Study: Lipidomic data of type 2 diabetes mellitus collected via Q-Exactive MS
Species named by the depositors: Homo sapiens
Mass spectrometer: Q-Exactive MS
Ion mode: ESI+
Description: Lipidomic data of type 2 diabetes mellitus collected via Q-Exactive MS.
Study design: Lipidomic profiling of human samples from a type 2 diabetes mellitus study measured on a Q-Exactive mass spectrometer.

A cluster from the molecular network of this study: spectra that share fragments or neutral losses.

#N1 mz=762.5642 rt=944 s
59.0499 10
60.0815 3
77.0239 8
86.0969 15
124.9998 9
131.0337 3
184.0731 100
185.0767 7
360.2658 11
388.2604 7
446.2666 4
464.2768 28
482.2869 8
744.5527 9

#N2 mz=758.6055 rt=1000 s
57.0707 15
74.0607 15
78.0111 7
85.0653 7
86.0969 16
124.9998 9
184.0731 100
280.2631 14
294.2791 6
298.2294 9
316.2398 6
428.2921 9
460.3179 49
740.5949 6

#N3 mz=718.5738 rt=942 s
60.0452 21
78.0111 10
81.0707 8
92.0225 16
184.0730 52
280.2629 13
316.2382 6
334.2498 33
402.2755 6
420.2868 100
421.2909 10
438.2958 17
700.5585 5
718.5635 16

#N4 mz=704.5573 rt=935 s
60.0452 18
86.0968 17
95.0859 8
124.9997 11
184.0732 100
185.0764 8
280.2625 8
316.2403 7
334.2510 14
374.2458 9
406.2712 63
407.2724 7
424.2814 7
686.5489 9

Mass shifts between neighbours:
N4 to N3: +14.0165, +CH2
N3 to N2: +40.0317, +C3H4
N4 to N1: +58.0069, +C2H2O2

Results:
N3: [M+H]+ of PC O-32:1, C40H80NO7P (rule-based lipid annotation). Only the total of carbons and double bonds is known.
N4: Level 3: PC O-31:1 | C39H78NO7P | [M+H]+.
N2: The ion is C43H85NO7P+. Likely class: Glycerophospholipids.
N1: Peaks explained: 184.0731 C5H15NO4P+, 86.0969 C5H12N+, 59.0499 C3H7O+. The ion is C41H81NO9P+. Likely class: Glycerophospholipids.
